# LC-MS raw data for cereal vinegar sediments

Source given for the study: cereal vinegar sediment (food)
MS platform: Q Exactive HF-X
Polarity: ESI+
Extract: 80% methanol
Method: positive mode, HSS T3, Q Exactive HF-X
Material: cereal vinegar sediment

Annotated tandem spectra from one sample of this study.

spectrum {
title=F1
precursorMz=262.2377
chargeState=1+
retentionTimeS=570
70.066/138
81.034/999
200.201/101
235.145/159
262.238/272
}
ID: Composition C14H32NO3+; not identified further.
Peaks:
- 70.066 = C4H8N+
- 81.034 = C5H5O+
- 200.201 = C12H26NO+ (C2H6O2 lost)
- 262.238 = C14H32NO3+ precursor

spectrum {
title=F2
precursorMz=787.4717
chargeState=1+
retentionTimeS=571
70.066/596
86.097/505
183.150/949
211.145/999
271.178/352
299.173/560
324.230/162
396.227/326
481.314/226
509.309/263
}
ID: Ion C39H63N8O9+, likely [M+H]+ of C39H62N8O9; structure open.
Peaks:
- 70.066 = C4H8N+
- 86.097 = C5H12N+
- 183.150 = C10H19N2O+
- 211.145 = C11H19N2O2+
- 271.178 = C12H23N4O3+
- 299.173 = C13H23N4O4+
- 324.230 = C17H30N3O3+
- 396.227 = C18H30N5O5+
- 509.309 = C24H41N6O6+

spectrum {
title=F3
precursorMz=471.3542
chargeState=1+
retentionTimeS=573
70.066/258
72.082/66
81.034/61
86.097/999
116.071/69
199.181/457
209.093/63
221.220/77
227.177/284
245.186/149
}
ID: Ion C24H47N4O5+, likely [M+H]+ of C24H46N4O5; structure open.
Peaks:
- 70.066 = C4H8N+
- 72.082 = C4H10N+
- 81.034 = C5H5O+
- 86.097 = C5H12N+
- 116.071 = C5H10NO2+
- 199.181 = C11H23N2O+
- 209.093 = C10H13N2O3+
- 227.177 = C12H23N2O2+
- 245.186 = C12H25N2O3+

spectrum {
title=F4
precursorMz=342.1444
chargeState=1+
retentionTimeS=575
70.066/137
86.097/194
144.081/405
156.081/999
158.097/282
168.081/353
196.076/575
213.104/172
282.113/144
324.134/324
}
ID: No annotation.

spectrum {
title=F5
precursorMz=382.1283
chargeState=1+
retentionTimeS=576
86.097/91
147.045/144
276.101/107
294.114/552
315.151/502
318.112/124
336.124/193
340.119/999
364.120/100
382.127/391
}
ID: Composition C21H20NO6+; not identified further.
Peaks:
- 86.097 = C5H12N+
- 147.045 = C9H7O2+
- 276.101 = C15H16O5+•
- 294.114 = C18H16NO3+ (C3H4O3 lost)
- 318.112 = C17H18O6+•
- 336.124 = C20H18NO4+ (CH2O2 lost)
- 340.119 = C19H18NO5+ (C2H2O lost)
- 364.120 = C21H18NO5+ (H2O lost)
- 382.127 = C21H20NO6+ precursor

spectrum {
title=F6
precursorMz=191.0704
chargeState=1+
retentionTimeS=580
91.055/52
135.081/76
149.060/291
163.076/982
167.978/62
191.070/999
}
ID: Composition C11H11O3+; not identified further.
Peaks:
- 91.055 = C7H7+
- 135.081 = C9H11O+ (C2O2 lost)
- 149.060 = C9H9O2+ (C2H2O lost)
- 163.076 = C10H11O2+ (CO lost)
- 191.070 = C11H11O3+ precursor

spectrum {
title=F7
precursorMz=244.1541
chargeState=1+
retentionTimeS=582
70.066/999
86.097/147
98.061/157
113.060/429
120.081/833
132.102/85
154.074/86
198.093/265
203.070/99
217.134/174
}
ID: Composition C12H22NO4+; not identified further. Class: Carboxylic acids and derivatives.
Peaks:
- 70.066 = C4H8N+
- 86.097 = C5H12N+
- 98.061 = C5H8NO+
- 113.060 = C6H9O2+
- 120.081 = C8H10N+
- 132.102 = C6H14NO2+

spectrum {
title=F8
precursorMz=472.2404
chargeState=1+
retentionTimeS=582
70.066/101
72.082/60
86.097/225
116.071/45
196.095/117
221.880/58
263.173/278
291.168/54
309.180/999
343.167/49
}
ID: Ion C23H35N3NaO6+, likely [M+Na]+ of C23H35N3O6; structure open.
Peaks:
- 70.066 = C4H8N+
- 72.082 = C4H10N+
- 86.097 = C5H12N+
- 116.071 = C5H10NO2+
- 196.095 = C8H15NNaO3+
- 263.173 = C13H24N2NaO2+
- 291.168 = C14H24N2NaO3+
- 309.180 = C14H26N2NaO4+
- 343.167 = C19H23N2O4+

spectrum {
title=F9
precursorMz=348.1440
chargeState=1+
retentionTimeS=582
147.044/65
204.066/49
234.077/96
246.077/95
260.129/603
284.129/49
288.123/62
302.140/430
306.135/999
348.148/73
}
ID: Ion C18H22NO6+, likely [M+H]+ of C18H21NO6; structure open.
Peaks:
- 147.044 = C9H7O2+
- 204.066 = C11H10NO3+
- 234.077 = C12H12NO4+
- 246.077 = C13H12NO4+
- 260.129 = C15H18NO3+ (C3H4O3 lost)
- 284.129 = C17H18NO3+ (CH2O2 + H2O lost)
- 302.140 = C17H20NO4+ (CH2O2 lost)
- 306.135 = C16H20NO5+ (C2H2O lost)
- 348.148 = C18H22NO6+ precursor

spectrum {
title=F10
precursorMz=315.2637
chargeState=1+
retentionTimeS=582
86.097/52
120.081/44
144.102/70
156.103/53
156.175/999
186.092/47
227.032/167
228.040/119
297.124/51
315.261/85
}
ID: Ion C17H35N2O3+, likely [M+H]+ of C17H34N2O3; structure open. Class: Carboxylic acids and derivatives.
Peaks:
- 86.097 = C5H12N+
- 120.081 = C8H10N+
- 144.102 = C7H14NO2+
- 156.103 = C8H14NO2+
- 156.175 = C10H22N+

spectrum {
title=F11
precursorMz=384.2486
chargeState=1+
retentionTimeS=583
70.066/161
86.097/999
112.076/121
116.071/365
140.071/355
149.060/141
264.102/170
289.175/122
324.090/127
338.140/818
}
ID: Ion C19H34N3O5+, likely [M+H]+ of C19H33N3O5; structure open. Class: Carboxylic acids and derivatives. Another ion of the same compound would help confirm this.
Peaks:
- 70.066 = C4H8N+
- 86.097 = C5H12N+
- 112.076 = C6H10NO+
- 116.071 = C5H10NO2+
- 140.071 = C7H10NO2+
- 149.060 = C9H9O2+

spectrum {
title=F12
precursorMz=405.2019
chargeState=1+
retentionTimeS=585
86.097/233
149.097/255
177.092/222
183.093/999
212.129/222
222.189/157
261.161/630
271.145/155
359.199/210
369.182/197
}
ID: Composition C21H29N2O6+; not identified further.
Peaks:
- 86.097 = C5H12N+
- 149.097 = C10H13O+
- 177.092 = C11H13O2+
- 183.093 = C12H11N2+
- 212.129 = C11H18NO3+
- 261.161 = C15H21N2O2+
- 271.145 = C16H19N2O2+
- 359.199 = C20H27N2O4+ (CH2O2 lost)
- 369.182 = C21H25N2O4+ (2 H2O lost)

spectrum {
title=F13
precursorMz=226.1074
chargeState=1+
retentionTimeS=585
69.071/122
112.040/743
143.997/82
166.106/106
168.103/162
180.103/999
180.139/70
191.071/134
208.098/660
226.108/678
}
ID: Ion C11H16NO4+, likely [M+H]+ of C11H15NO4; structure open.
Peaks:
- 69.071 = C5H9+
- 112.040 = C5H6NO2+
- 168.103 = C9H14NO2+ (C2H2O2 lost)
- 180.103 = C10H14NO2+ (CH2O2 lost)
- 191.071 = C11H11O3+ (H2O + NH3 lost)
- 208.098 = C11H14NO3+ (H2O lost)
- 226.108 = C11H16NO4+ precursor

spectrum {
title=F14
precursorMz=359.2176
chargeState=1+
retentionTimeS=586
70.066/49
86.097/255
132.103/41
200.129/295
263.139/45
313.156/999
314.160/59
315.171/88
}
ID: No annotation.

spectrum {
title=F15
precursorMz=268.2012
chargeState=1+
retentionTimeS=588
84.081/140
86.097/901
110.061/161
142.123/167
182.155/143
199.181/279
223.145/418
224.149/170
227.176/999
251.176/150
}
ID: Composition C14H26N3O2+; not identified further.
Peaks:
- 84.081 = C5H10N+
- 86.097 = C5H12N+
- 110.061 = C6H8NO+
- 142.123 = C8H16NO+
- 182.155 = C11H20NO+ (C3H6N2O lost)
- 199.181 = C11H23N2O+ (C3H3NO lost)
- 223.145 = C12H19N2O2+ (C2H7N lost)
- 227.176 = C12H23N2O2+ (C2H3N lost)
- 251.176 = C14H23N2O2+ (NH3 lost)

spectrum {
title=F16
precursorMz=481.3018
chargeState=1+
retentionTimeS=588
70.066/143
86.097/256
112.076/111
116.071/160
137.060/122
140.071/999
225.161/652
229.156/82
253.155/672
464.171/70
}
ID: Ion C24H41N4O6+, likely [M+H]+ of C24H40N4O6; structure open. Class: Polypeptides.
Peaks:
- 70.066 = C4H8N+
- 86.097 = C5H12N+
- 112.076 = C6H10NO+
- 116.071 = C5H10NO2+
- 137.060 = C8H9O2+
- 140.071 = C7H10NO2+
- 225.161 = C12H21N2O2+
- 229.156 = C11H21N2O3+
- 253.155 = C13H21N2O3+

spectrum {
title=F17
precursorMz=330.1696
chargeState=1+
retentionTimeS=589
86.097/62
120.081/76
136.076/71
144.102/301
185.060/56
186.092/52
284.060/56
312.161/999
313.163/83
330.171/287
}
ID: Ion C19H24NO4+, likely [M+H]+ of C19H23NO4; structure open.
Peaks:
- 86.097 = C5H12N+
- 120.081 = C8H10N+
- 136.076 = C8H10NO+
- 144.102 = C7H14NO2+
- 185.060 = C12H9O2+
- 186.092 = C12H12NO+
- 312.161 = C19H22NO3+ (H2O lost)
- 330.171 = C19H24NO4+ precursor

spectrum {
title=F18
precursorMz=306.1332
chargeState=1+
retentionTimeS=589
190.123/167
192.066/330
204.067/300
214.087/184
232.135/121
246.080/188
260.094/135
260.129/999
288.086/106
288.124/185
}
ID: Composition C16H20NO5+; not identified further.
Peaks:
- 190.123 = C12H16NO+
- 192.066 = C10H10NO3+
- 204.067 = C11H10NO3+
- 214.087 = C13H12NO2+ (C3H8O3 lost)
- 232.135 = C14H18NO2+ (C2H2O3 lost)
- 260.094 = C14H14NO4+ (C2H6O lost)
- 260.129 = C15H18NO3+ (CH2O2 lost)
- 288.124 = C16H18NO4+ (H2O lost)

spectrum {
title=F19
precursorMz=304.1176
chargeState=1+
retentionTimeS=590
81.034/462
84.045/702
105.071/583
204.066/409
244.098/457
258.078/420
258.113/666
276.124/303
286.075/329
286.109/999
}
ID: No confident match or formula.

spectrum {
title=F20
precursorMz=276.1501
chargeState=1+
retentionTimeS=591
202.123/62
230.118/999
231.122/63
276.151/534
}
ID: Unassigned.

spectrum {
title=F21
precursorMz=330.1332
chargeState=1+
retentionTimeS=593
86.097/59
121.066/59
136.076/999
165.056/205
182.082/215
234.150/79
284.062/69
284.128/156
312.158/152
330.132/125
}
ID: Composition C18H20NO5+; not identified further. Class: Carboxylic acids and derivatives.
Peaks:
- 86.097 = C5H12N+
- 121.066 = C8H9O+
- 136.076 = C8H10NO+
- 165.056 = C9H9O3+
- 182.082 = C9H12NO3+
- 330.132 = C18H20NO5+ precursor

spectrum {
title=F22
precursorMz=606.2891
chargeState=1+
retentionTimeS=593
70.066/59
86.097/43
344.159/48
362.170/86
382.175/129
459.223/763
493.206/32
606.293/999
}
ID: Ion C30H41N5NaO7+, likely [M+Na]+ of C30H41N5O7; structure open. Class: Polypeptides.
Peaks:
- 70.066 = C4H8N+
- 86.097 = C5H12N+
- 344.159 = C16H23N3NaO4+
- 362.170 = C16H25N3NaO5+
- 459.223 = C21H32N4NaO6+
- 493.206 = C24H30N4NaO6+
- 606.293 = C30H41N5NaO7+ precursor

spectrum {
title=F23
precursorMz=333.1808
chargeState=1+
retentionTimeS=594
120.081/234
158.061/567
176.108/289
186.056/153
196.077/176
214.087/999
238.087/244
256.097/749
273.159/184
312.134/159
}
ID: Composition C18H25N2O4+; not identified further.
Peaks:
- 120.081 = C8H10N+
- 158.061 = C10H8NO+
- 176.108 = C11H14NO+
- 186.056 = C11H8NO2+
- 214.087 = C13H12NO2+
- 238.087 = C15H12NO2+ (C3H13NO2 lost)
- 256.097 = C15H14NO3+ (C3H11NO lost)

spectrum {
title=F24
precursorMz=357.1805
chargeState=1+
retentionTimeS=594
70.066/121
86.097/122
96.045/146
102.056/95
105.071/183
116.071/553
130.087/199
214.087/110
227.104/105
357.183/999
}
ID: Ion C20H25N2O4+, likely [M+H]+ of C20H24N2O4; structure open.
Peaks:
- 70.066 = C4H8N+
- 86.097 = C5H12N+
- 96.045 = C5H6NO+
- 102.056 = C4H8NO2+
- 105.071 = C8H9+
- 116.071 = C5H10NO2+
- 130.087 = C6H12NO2+
- 214.087 = C13H12NO2+
- 227.104 = C10H15N2O4+
- 357.183 = C20H25N2O4+ precursor

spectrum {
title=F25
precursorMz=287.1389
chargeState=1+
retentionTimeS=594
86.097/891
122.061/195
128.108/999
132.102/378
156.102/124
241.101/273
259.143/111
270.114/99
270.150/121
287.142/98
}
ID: Ion C16H19N2O3+, likely [M+H]+ of C16H18N2O3; structure open.
Peaks:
- 86.097 = C5H12N+
- 122.061 = C7H8NO+
- 128.108 = C7H14NO+
- 132.102 = C6H14NO2+
- 156.102 = C8H14NO2+
- 270.114 = C16H16NO3+ (NH3 lost)
- 287.142 = C16H19N2O3+ precursor

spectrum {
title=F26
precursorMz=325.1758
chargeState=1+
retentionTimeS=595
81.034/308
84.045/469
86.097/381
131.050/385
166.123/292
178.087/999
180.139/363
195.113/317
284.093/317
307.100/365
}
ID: Best ion formula, uncertain: C16H25N2O5+.
Peaks:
- 81.034 = C5H5O+
- 84.045 = C4H6NO+
- 86.097 = C5H12N+
- 131.050 = C9H7O+
- 166.123 = C10H16NO+
- 178.087 = C10H12NO2+
- 180.139 = C11H18NO+
- 195.113 = C10H15N2O2+

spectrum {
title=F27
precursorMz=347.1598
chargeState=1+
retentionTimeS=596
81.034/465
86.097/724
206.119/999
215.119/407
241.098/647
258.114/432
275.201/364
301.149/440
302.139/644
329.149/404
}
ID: Best ion formula, uncertain: C18H23N2O5+.
Peaks:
- 81.034 = C5H5O+
- 86.097 = C5H12N+
- 206.119 = C12H16NO2+
- 215.119 = C13H15N2O+
- 241.098 = C14H13N2O2+
- 258.114 = C15H16NO3+ (C3H7NO2 lost)
- 302.139 = C17H20NO4+ (CH3NO lost)

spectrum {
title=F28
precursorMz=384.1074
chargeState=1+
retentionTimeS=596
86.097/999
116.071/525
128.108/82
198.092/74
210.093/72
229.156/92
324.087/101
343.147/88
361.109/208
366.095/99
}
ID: C20H18NO7+ fits the precursor and fragments; [M+H]+ of C20H17NO7. Structure not assigned.
Peaks:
- 116.071 = C5H10NO2+
- 198.092 = C13H12NO+
- 210.093 = C14H12NO+
- 324.087 = C18H14NO5+ (C2H4O2 lost)

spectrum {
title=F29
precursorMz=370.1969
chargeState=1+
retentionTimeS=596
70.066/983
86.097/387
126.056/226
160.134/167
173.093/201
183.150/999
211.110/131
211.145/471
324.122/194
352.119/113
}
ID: Ion C17H28N3O6+, likely [M+H]+ of C17H27N3O6; structure open.
Peaks:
- 70.066 = C4H8N+
- 86.097 = C5H12N+
- 126.056 = C6H8NO2+
- 160.134 = C8H18NO2+
- 173.093 = C7H13N2O3+
- 183.150 = C10H19N2O+
- 211.145 = C11H19N2O2+

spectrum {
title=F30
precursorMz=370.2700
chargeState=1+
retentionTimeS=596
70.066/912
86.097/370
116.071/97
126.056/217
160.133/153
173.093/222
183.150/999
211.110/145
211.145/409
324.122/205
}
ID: Ion C19H36N3O4+, likely [M+H]+ of C19H35N3O4; structure open.
Peaks:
- 70.066 = C4H8N+
- 86.097 = C5H12N+
- 116.071 = C5H10NO2+
- 126.056 = C6H8NO2+
- 160.133 = C8H18NO2+
- 173.093 = C7H13N2O3+
- 183.150 = C10H19N2O+
- 211.145 = C11H19N2O2+
